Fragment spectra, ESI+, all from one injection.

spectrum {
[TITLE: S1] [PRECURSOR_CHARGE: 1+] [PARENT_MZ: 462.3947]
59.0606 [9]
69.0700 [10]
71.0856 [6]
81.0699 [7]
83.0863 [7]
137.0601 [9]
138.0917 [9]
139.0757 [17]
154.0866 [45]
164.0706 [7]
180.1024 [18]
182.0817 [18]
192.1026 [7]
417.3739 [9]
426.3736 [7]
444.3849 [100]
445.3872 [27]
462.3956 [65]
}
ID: Composition C29H52NO3+; not identified further. Estimated probability 0.92. Elutes at 9.2 min.
Peak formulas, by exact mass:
- 462.3956 C29H52NO3+ precursor
- 444.3849 C29H50NO2+ loss of H2O
- 426.3736 C29H48NO+ loss of 2 H2O
- 417.3739 C28H49O2+ loss of CH3NO
- 192.1026 C11H14NO2+
- 182.0817 C9H12NO3+
- 180.1024 C10H14NO2+
- 164.0706 C9H10NO2+
- 154.0866 C8H12NO2+
- 139.0757 C8H11O2+
- 138.0917 C8H12NO+
- 137.0601 C8H9O2+
- 83.0863 C6H11+
- 81.0699 C6H9+
- 71.0856 C5H11+
- 69.0700 C5H9+

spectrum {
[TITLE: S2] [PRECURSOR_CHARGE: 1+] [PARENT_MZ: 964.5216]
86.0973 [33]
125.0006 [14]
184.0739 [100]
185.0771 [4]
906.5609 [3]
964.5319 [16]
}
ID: No annotation. Elutes at 9.7 min.

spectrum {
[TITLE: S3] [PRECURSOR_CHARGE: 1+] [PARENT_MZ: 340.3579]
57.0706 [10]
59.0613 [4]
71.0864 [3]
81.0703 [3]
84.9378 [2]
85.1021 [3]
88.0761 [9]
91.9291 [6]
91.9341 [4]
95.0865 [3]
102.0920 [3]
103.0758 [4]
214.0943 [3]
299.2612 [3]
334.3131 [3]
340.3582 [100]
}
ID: Likely formula C22H45NO ([M+H]+, ion C22H46NO+). Estimated probability 0.93. Elutes at 10.3 min.
Peak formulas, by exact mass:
- 340.3582 C22H46NO+ precursor
- 102.0920 C5H12NO+
- 95.0865 C7H11+
- 88.0761 C4H10NO+
- 85.1021 C6H13+
- 81.0703 C6H9+
- 71.0864 C5H11+
- 57.0706 C4H9+
Possible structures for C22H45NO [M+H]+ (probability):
- Docosanamide, CCCCCCCCCCCCCCCCCCCCCC(N)=O: 0.18
- 4-octadecylmorpholine, CCCCCCCCCCCCCCCCCCN1CCOCC1: 0.04
- other: 0.78

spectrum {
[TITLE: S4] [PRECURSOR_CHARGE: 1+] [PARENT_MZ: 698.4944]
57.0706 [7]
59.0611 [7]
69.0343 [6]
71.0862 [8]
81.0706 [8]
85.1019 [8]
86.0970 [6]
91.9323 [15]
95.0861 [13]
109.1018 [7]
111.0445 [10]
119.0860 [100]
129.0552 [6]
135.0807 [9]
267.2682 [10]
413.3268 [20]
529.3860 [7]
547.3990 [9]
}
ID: Likely formula C42H64O7 ([M+NH4]+, ion C42H68NO7+). Estimated probability 0.91. Elutes at 10.3 min.
Peak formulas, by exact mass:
- 547.3990 C33H55O6+ loss of C9H13NO
- 413.3268 C24H45O5+
- 267.2682 C18H35O+
- 135.0807 C9H11O+
- 129.0552 C6H9O3+
- 119.0860 C9H11+
- 111.0445 C6H7O2+
- 109.1018 C8H13+
- 95.0861 C7H11+
- 85.1019 C6H13+
- 81.0706 C6H9+
- 71.0862 C5H11+
- 69.0343 C4H5O+
- 57.0706 C4H9+
Possible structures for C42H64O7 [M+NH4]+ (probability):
- CCCCCCCCCCCCCCCCCC(=O)OCC(O)C1OC(c2ccc(C)c(C)c2)OC2COC(c3ccc(C)c(C)c3)OC21: 0.47
- other: 0.53

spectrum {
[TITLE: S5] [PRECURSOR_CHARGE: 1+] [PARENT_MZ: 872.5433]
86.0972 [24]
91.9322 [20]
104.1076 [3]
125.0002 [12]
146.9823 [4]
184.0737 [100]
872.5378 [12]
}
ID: Composition C47H80NNaO10P+; not identified further. Another ion of the same compound would help confirm this. Estimated probability 0.92. Elutes at 10.8 min.
Peak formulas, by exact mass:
- 872.5378 C47H80NNaO10P+ precursor
- 86.0972 C5H12N+

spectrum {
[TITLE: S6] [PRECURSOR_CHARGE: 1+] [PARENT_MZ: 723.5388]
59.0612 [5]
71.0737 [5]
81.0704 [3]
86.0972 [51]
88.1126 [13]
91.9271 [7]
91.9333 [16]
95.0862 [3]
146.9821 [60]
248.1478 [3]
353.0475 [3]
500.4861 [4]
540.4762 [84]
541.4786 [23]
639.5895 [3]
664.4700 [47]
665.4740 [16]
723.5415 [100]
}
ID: [M+Na]+ of SM 34:2;O2, C39H77N2O6P. Estimated probability 0.98. Elutes at 10.5 min.
Peak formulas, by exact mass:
- 723.5415 C39H77N2NaO6P+ precursor
- 664.4700 C36H68NNaO6P+ loss of C3H9N
- 95.0862 C7H11+
- 88.1126 C5H14N+
- 86.0972 C5H12N+
- 81.0704 C6H9+
- 59.0612 C2H7N2+

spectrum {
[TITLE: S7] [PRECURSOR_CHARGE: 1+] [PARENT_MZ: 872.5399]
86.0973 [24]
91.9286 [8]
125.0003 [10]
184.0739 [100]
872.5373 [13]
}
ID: Composition C47H80NNaO10P+; not identified further. Another ion of the same compound would help confirm this. Estimated probability 0.94. Elutes at 10.4 min.
Peak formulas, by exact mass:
- 872.5373 C47H80NNaO10P+ precursor
- 86.0973 C5H12N+

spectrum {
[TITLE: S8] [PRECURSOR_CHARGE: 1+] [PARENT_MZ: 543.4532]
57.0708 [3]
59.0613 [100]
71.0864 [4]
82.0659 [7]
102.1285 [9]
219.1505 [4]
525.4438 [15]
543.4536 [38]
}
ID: Ion C34H59N2O3+; neutral C34H58N2O3, RDBE 7; structure open. Elutes at 9.4 min.
Peak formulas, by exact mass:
- 543.4536 C34H59N2O3+ precursor
- 525.4438 C34H57N2O2+ loss of H2O
- 102.1285 C6H16N+
- 82.0659 C5H8N+
- 59.0613 C2H7N2+

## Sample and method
Organism: Homo sapiens
Acquired on: Q-Exactive
Preparation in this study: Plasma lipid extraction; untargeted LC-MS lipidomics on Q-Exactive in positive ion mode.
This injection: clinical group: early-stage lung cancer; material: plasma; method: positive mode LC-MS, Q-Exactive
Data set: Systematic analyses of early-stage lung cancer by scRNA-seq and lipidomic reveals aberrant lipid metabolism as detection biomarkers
